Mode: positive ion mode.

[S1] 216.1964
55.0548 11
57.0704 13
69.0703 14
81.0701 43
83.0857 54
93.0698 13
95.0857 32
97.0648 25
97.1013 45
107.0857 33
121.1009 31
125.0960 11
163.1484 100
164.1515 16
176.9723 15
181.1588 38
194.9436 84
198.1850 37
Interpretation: Composition C12H26NO2+; not identified further. (p = 1.00). RT = 3.4 min.
Fragment ions: 198.1850: C12H24NO+ (loss of H2O); 181.1588: C12H21O+ (loss of H2O + NH3); 163.1484: C12H19+ (loss of 2 H2O + NH3); 121.1009: C9H13+ (loss of C3H13NO2); 107.0857: C8H11+ (loss of C4H15NO2); 97.1013: C7H13+ (loss of C5H13NO2); 97.0648: C6H9O+ (loss of C6H17NO); 95.0857: C7H11+ (loss of C5H15NO2); 93.0698: C7H9+ (loss of C5H17NO2); 83.0857: C6H11+ (loss of C6H15NO2); 81.0701: C6H9+ (loss of C6H17NO2); 69.0703: C5H9+ (loss of C7H17NO2); 57.0704: C4H9+ (loss of C8H17NO2); 55.0548: C4H7+ (loss of C8H19NO2)

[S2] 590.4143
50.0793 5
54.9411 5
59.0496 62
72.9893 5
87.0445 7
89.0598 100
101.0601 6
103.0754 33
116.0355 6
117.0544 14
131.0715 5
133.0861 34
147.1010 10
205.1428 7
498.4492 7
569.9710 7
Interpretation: Ion C27H60NO12+, likely [M+NH4]+ of C27H56O12; structure open. (p = 0.95). RT = 3.3 min.
Fragment ions: 205.1428: C10H21O4+; 147.1010: C7H15O3+; 133.0861: C6H13O3+; 131.0715: C6H11O3+; 117.0544: C5H9O3+; 103.0754: C5H11O2+; 101.0601: C5H9O2+; 89.0598: C4H9O2+; 87.0445: C4H7O2+; 59.0496: C3H7O+

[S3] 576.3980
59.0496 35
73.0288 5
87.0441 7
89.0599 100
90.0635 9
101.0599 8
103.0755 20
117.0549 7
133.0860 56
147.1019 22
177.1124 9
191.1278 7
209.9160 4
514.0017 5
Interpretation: Ion C26H58NO12+, likely [M+NH4]+ of C26H54O12; structure open. (p = 0.98). RT = 3.0 min.
Fragment ions: 191.1278: C9H19O4+; 177.1124: C8H17O4+; 147.1019: C7H15O3+; 133.0860: C6H13O3+; 117.0549: C5H9O3+; 103.0755: C5H11O2+; 101.0599: C5H9O2+; 89.0599: C4H9O2+; 87.0441: C4H7O2+; 73.0288: C3H5O2+; 59.0496: C3H7O+
Possible structures for C26H54O12 [M+NH4]+ (probability): COCCOCCOCCOCCOCCOCCOCCOCCOCCOCCOCCOC(C)C: 0.21; CCCOCCOCCOCCOCCOCCOCCOCCOCCOCCOCCOCCOC: 0.09; CCCOCCOCCOCCOCC(COCCOCCOCCOC)OCCOCCOCCOC: 0.04; none of these: 0.66

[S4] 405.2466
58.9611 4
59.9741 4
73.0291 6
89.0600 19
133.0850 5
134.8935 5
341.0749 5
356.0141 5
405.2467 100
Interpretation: Ion C18H38NaO8+, likely [M+Na]+ of C18H38O8; structure open. Likely class: Organooxygen compounds. Another ion of the same compound would help confirm this. (p = 0.92). RT = 2.8 min.
Fragment ions: 405.2467: precursor; 133.0850: C6H13O3+; 89.0600: C4H9O2+; 73.0291: C3H5O2+

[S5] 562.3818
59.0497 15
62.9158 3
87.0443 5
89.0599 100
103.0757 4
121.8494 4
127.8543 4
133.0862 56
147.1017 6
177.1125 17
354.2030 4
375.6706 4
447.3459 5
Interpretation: Ion C25H56NO12+, likely [M+NH4]+ of C25H52O12; structure open. Likely class: Organooxygen compounds. (p = 0.98). RT = 2.8 min.
Fragment ions: 177.1125: C8H17O4+; 147.1017: C7H15O3+; 133.0862: C6H13O3+; 103.0757: C5H11O2+; 89.0599: C4H9O2+; 87.0443: C4H7O2+; 59.0497: C3H7O+
Possible structures for C25H52O12 [M+NH4]+ (probability): CC(C)OCCOCCOCCOCCOCCOCCOCCOCCOCCOCCOCCO: 0.06; CCOCCOCCOCCOCCOCCOCCOCCOCCOCCOCCOCCOC: 0.05; CC(COCCOCCOCCOCCOCCO)OCC(C)OCC(C)OCCOCCOCCO (in silico): 0.04; none of these: 0.85

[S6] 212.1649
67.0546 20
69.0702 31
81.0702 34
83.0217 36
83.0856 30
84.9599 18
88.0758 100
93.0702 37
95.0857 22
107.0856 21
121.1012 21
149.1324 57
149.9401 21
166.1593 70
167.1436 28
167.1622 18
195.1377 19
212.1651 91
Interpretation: Composition C12H22NO2+; not identified further. (p = 1.00). RT = 3.4 min.
Fragment ions: 212.1651: precursor; 195.1377: C12H19O2+ (loss of NH3); 167.1436: C11H19O+ (loss of CH3NO); 166.1593: C11H20N+ (loss of CH2O2); 149.1324: C11H17+ (loss of CH5NO2); 121.1012: C9H13+ (loss of C3H9NO2); 107.0856: C8H11+ (loss of C4H11NO2); 95.0857: C7H11+ (loss of C5H11NO2); 93.0702: C7H9+ (loss of C5H13NO2); 88.0758: C4H10NO+ (loss of C8H12O); 83.0856: C6H11+ (loss of C6H11NO2); 81.0702: C6H9+ (loss of C6H13NO2); 69.0702: C5H9+ (loss of C7H13NO2); 67.0546: C5H7+ (loss of C7H15NO2)

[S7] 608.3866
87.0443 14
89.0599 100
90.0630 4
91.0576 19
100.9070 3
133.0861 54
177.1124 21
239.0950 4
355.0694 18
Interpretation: Best structure, with high confidence: HO-PEG13-OH, OCCOCCOCCOCCOCCOCCOCCOCCOCCOCCOCCOCCOCCO (C26H54O14, [M+NH4]+). (p = 0.95). RT = 2.5 min.
Fragment ions: 177.1124: C8H17O4+ from *CCOCCOCCOCCO; 133.0861: C6H13O3+ from *CCOCCOCCO; 89.0599: C4H9O2+ from *CCOCCO; 87.0443: C4H7O2+
Possible structures for C26H54O14 [M+NH4]+ (probability): HO-PEG13-OH, OCCOCCOCCOCCOCCOCCOCCOCCOCCOCCOCCOCCOCCO: 0.95; none of these: 0.05

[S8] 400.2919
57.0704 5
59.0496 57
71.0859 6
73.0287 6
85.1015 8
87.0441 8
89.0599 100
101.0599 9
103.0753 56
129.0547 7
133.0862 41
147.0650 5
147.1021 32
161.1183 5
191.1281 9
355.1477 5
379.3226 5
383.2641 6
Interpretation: Ion C18H42NO8+, likely [M+NH4]+ of C18H38O8; structure open. (p = 0.97). RT = 2.8 min.
Fragment ions: 383.2641: C18H39O8+ (loss of NH3); 191.1281: C9H19O4+; 161.1183: C8H17O3+; 147.1021: C7H15O3+; 147.0650: C6H11O4+; 133.0862: C6H13O3+; 129.0547: C6H9O3+; 103.0753: C5H11O2+; 101.0599: C5H9O2+; 89.0599: C4H9O2+; 87.0441: C4H7O2+; 85.1015: C6H13+; 73.0287: C3H5O2+; 71.0859: C5H11+; 59.0496: C3H7O+; 57.0704: C4H9+

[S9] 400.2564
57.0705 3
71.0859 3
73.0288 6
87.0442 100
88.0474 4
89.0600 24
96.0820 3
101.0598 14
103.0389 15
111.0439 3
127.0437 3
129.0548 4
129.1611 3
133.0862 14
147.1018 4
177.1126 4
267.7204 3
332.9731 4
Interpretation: Ion C17H38NO9+, likely [M+NH4]+ of C17H34O9; structure open. (p = 0.94). RT = 2.6 min.
Fragment ions: 177.1126: C8H17O4+; 133.0862: C6H13O3+; 103.0389: C4H7O3+; 101.0598: C5H9O2+; 89.0600: C4H9O2+; 87.0442: C4H7O2+; 73.0288: C3H5O2+
Possible structures for C17H34O9 [M+NH4]+ (probability): COCCOCCOCCOCCOCCOCCOCCC(=O)OC: 0.16; CCOC(=O)CCOCCOCCOCCOCCOCCOCCO: 0.12; none of these: 0.72

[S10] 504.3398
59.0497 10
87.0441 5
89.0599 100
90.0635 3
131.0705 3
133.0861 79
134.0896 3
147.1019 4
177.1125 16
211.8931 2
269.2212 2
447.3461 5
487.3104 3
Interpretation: Ion C22H50NO11+, likely [M+NH4]+ of C22H46O11; structure open. Likely class: Organooxygen compounds. (p = 0.94). RT = 2.6 min.
Fragment ions: 177.1125: C8H17O4+; 133.0861: C6H13O3+; 89.0599: C4H9O2+; 87.0441: C4H7O2+; 59.0497: C3H7O+
Possible structures for C22H46O11 [M+NH4]+ (probability): CCOCCOCCOCCOCCOCCOCCOCCOCCOCCOCCO: 0.50; CCC(O)COCCOCCOCCOCCOCCOCCOCCOCCOCCO: 0.04; none of these: 0.46

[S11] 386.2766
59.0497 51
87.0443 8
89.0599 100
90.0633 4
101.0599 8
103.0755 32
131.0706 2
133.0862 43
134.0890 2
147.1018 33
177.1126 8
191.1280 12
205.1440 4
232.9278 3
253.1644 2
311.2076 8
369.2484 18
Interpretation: Ion C17H40NO8+, likely [M+NH4]+ of C17H36O8; structure open. (p = 0.99). RT = 2.5 min.
Fragment ions: 369.2484: C17H37O8+ (loss of NH3); 311.2076: C14H31O7+ (loss of C3H9NO); 191.1280: C9H19O4+ (loss of C8H21NO4); 177.1126: C8H17O4+; 147.1018: C7H15O3+; 133.0862: C6H13O3+; 103.0755: C5H11O2+; 101.0599: C5H9O2+; 89.0599: C4H9O2+; 87.0443: C4H7O2+; 59.0497: C3H7O+

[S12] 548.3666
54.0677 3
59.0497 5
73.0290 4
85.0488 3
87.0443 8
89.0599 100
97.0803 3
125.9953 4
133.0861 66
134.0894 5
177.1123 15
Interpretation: Ion C24H54NO12+, likely [M+NH4]+ of C24H50O12; structure open. (p = 0.93). RT = 2.7 min.
Fragment ions: 177.1123: C8H17O4+; 133.0861: C6H13O3+; 89.0599: C4H9O2+; 87.0443: C4H7O2+; 59.0497: C3H7O+
Possible structures for C24H50O12 [M+NH4]+ (probability): CCOCCOCCOCCOCCOCCOCCOCCOCCOCCOCCOCCO (in silico): 0.13; none of these: 0.87

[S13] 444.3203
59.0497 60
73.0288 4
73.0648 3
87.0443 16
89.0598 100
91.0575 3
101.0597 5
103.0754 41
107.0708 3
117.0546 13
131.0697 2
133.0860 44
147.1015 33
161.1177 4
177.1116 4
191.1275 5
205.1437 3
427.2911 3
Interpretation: Ion C20H46NO9+, likely [M+NH4]+ of C20H42O9; structure open. (p = 0.98). RT = 2.8 min.
Fragment ions: 191.1275: C9H19O4+; 147.1015: C7H15O3+; 133.0860: C6H13O3+; 117.0546: C5H9O3+; 103.0754: C5H11O2+; 101.0597: C5H9O2+; 89.0598: C4H9O2+; 87.0443: C4H7O2+; 73.0288: C3H5O2+; 59.0497: C3H7O+

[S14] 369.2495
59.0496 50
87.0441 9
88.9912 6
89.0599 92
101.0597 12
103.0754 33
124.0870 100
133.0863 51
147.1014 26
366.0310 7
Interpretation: Composition C17H37O8+; not identified further. Another ion of the same compound would help confirm this. (p = 0.94). RT = 2.5 min.
Fragment ions: 147.1014: C7H15O3+; 133.0863: C6H13O3+; 103.0754: C5H11O2+; 101.0597: C5H9O2+; 89.0599: C4H9O2+; 87.0441: C4H7O2+; 59.0496: C3H7O+

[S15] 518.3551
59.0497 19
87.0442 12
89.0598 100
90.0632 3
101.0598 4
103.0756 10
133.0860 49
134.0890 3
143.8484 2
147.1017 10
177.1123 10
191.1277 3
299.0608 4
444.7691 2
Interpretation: Ion C23H52NO11+, likely [M+NH4]+ of C23H48O11; structure open. Likely class: Organooxygen compounds. (p = 0.97). RT = 2.8 min.
Fragment ions: 177.1123: C8H17O4+; 147.1017: C7H15O3+; 133.0860: C6H13O3+; 103.0756: C5H11O2+; 101.0598: C5H9O2+; 89.0598: C4H9O2+; 87.0442: C4H7O2+; 59.0497: C3H7O+

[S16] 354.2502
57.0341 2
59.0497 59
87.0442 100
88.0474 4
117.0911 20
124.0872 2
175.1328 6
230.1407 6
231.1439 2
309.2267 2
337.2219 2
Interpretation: Ion C16H36NO7+, likely [M+NH4]+ of C16H32O7; structure open. (p = 0.97). RT = 3.4 min.
Fragment ions: 175.1328: C9H19O3+ (loss of C7H17NO4); 117.0911: C6H13O2+; 87.0442: C4H7O2+; 59.0497: C3H7O+
Possible structures for C16H32O7 [M+NH4]+ (probability): CC(O)COC(C)COC(C)COC(C)COC(C)COC=O (in silico): 0.11; CC(COC(C)COC(C)COC(C)COC(C)CO)OC=O (in silico): 0.05; none of these: 0.84

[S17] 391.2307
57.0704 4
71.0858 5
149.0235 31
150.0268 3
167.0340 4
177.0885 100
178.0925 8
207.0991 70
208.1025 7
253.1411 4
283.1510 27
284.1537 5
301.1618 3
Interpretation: C15H30N6O6, seen as [M+H]+. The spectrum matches Hexa(methoxymethyl)melamine, COCN(COC)c1nc(N(COC)COC)nc(N(COC)COC)n1 (MSI level 2). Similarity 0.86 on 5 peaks. RT = 3.5 min.
Fragment ions: 301.1618: C11H21N6O4+ (loss of C4H10O2)

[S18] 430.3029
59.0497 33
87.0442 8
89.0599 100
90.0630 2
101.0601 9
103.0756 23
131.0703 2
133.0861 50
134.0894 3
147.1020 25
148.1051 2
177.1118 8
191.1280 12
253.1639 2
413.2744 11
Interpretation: Ion C19H44NO9+, likely [M+NH4]+ of C19H40O9; structure open. Likely class: Organooxygen compounds. (p = 0.96). RT = 2.6 min.
Fragment ions: 413.2744: C19H41O9+ (loss of NH3); 191.1280: C9H19O4+; 177.1118: C8H17O4+; 147.1020: C7H15O3+; 133.0861: C6H13O3+; 103.0756: C5H11O2+; 101.0601: C5H9O2+; 89.0599: C4H9O2+; 87.0442: C4H7O2+; 59.0497: C3H7O+

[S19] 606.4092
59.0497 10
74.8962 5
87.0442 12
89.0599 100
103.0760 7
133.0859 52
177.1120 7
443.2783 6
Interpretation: Ion C27H60NO13+, likely [M+NH4]+ of C27H56O13; structure open. (p = 0.97). RT = 2.9 min.
Fragment ions: 177.1120: C8H17O4+; 133.0859: C6H13O3+; 103.0760: C5H11O2+; 89.0599: C4H9O2+; 87.0442: C4H7O2+; 59.0497: C3H7O+

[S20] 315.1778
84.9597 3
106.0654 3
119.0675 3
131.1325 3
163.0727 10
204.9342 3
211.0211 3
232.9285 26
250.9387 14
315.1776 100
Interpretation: Not annotated. RT = 3.1 min

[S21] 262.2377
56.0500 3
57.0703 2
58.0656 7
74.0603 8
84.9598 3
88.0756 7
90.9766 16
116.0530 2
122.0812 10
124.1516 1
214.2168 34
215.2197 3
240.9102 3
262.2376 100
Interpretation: Composition C14H32NO3+; not identified further. (p = 0.94). RT = 3.7 min.
Fragment ions: 262.2376: precursor; 214.2168: C13H28NO+ (loss of CH4O2); 122.0812: C4H12NO3+ (loss of C10H20); 88.0756: C4H10NO+ (loss of C10H22O2); 74.0603: C3H8NO+ (loss of C11H24O2); 58.0656: C3H8N+; 57.0703: C4H9+; 56.0500: C3H6N+
Possible structures for C14H32NO3 [M]+ (probability): CCCCCCCCCC[N+](O)(CCO)CCO (in silico): 0.15; none of these: 0.85

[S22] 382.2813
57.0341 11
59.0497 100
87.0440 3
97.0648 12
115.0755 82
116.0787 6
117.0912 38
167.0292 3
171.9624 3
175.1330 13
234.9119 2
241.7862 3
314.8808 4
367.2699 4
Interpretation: Ion C18H40NO7+, likely [M+NH4]+ of C18H36O7; structure open. (p = 0.98). RT = 3.3 min.
Fragment ions: 175.1330: C9H19O3+; 117.0912: C6H13O2+; 115.0755: C6H11O2+; 97.0648: C6H9O+; 59.0497: C3H7O+; 57.0341: C3H5O+

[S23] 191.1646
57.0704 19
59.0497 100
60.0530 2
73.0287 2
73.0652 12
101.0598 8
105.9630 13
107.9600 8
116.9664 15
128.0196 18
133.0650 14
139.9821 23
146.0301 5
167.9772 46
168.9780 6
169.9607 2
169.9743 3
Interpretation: Ion C10H23O3+, likely [M+H]+ of C10H22O3; structure open. Likely class: Organooxygen compounds. (p = 0.97). RT = 3.4 min.
Fragment ions: 101.0598: C5H9O2+ (loss of C5H14O); 73.0652: C4H9O+ (loss of C6H14O2); 59.0497: C3H7O+ (loss of C7H16O2); 57.0704: C4H9+ (loss of C6H14O3)
Possible structures for C10H22O3 [M+H]+ (probability): 1-(1-butoxypropan-2-yloxy)propan-2-ol, CCCCOCC(C)OCC(C)O: 0.21; 3-(3-butoxypropoxy)propan-1-ol, CCCCOCCCOCCCO (in silico): 0.05; 2-(2-butoxypropoxy)propan-1-ol, CCCCOC(C)COC(C)CO: 0.04; none of these: 0.70

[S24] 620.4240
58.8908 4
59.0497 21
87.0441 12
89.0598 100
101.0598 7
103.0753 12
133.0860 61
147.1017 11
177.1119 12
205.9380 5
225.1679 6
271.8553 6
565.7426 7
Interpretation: Ion C28H62NO13+, likely [M+NH4]+ of C28H58O13; structure open. (p = 0.95). RT = 3.1 min.
Fragment ions: 177.1119: C8H17O4+; 147.1017: C7H15O3+; 133.0860: C6H13O3+; 103.0753: C5H11O2+; 101.0598: C5H9O2+; 89.0598: C4H9O2+; 87.0441: C4H7O2+; 59.0497: C3H7O+

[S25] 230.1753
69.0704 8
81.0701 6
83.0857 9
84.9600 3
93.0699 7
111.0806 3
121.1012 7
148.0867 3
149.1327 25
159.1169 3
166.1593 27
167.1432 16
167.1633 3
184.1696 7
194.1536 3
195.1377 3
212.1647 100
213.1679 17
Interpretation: Ion C12H24NO3+, likely [M+H]+ of C12H23NO3; structure open. Likely class: Fatty Acyls. (p = 0.96). RT = 3.3 min.
Fragment ions: 212.1647: C12H22NO2+ (loss of H2O); 184.1696: C11H22NO+ (loss of CH2O2); 167.1432: C11H19O+ (loss of CH5NO2); 166.1593: C11H20N+ (loss of CH2O2 + H2O); 149.1327: C11H17+ (loss of CH7NO3); 121.1012: C9H13+ (loss of C3H11NO3); 93.0699: C7H9+ (loss of C5H15NO3); 83.0857: C6H11+ (loss of C6H13NO3); 81.0701: C6H9+ (loss of C6H15NO3); 69.0704: C5H9+ (loss of C7H15NO3)
Possible structures for C12H23NO3 [M+H]+ (probability): 12-amino-12-oxododecanoic acid, NC(=O)CCCCCCCCCCC(=O)O (in silico): 0.21; none of these: 0.79

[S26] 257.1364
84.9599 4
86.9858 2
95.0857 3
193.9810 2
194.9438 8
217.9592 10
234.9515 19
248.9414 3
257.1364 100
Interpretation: No annotation. RT = 2.6 min

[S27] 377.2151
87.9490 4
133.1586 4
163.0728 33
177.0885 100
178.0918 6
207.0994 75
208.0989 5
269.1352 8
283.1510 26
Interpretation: Level 2: C14H28N6O6 | [M+H]+ | COCN(CO)c1nc(N(COC)COC)nc(N(COC)COC)n1. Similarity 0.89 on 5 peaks. RT = 3.5 min.
Fragment ions: 283.1510: C11H19N6O3+ (loss of C3H10O3)

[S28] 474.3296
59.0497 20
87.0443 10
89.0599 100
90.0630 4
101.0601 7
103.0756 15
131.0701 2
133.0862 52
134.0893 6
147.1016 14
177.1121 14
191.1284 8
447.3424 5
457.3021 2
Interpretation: Ion C21H48NO10+, likely [M+NH4]+ of C21H44O10; structure open. (p = 0.99). RT = 2.7 min.
Fragment ions: 191.1284: C9H19O4+; 177.1121: C8H17O4+; 147.1016: C7H15O3+; 133.0862: C6H13O3+; 103.0756: C5H11O2+; 101.0601: C5H9O2+; 89.0599: C4H9O2+; 87.0443: C4H7O2+; 59.0497: C3H7O+
Possible structures for C21H44O10 [M+NH4]+ (probability): CCOCCOCCOCCOCCOCCOCCOCCOCCOCCOC: 0.12; none of these: 0.88

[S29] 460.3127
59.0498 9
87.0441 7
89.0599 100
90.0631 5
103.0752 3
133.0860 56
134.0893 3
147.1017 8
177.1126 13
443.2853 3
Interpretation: Ion C20H46NO10+, likely [M+NH4]+ of C20H42O10; structure open. (p = 0.99). RT = 2.5 min.
Fragment ions: 177.1126: C8H17O4+; 147.1017: C7H15O3+; 133.0860: C6H13O3+; 89.0599: C4H9O2+; 87.0441: C4H7O2+; 59.0498: C3H7O+
Possible structures for C20H42O10 [M+NH4]+ (probability): CC(O)COC(C)COCCOCCOCCOCCOCCOCCOCCO (in silico): 0.09; CC(CO)OCC(C)OCCOCCOCCOCCOCCOCCOCCO (in silico): 0.06; none of these: 0.85

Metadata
Organism: Philinopsis speciosa
MS platform: Q Exactive
Preparation in this study: C18 reversed-phase UHPLC, Thermo Q Exactive, positive mode LC-MS/MS.
Sample metadata: method: C18 RP UHPLC, positive LC-MS/MS, Q Exactive
Study: Kulomo-related molecule 94NPD1
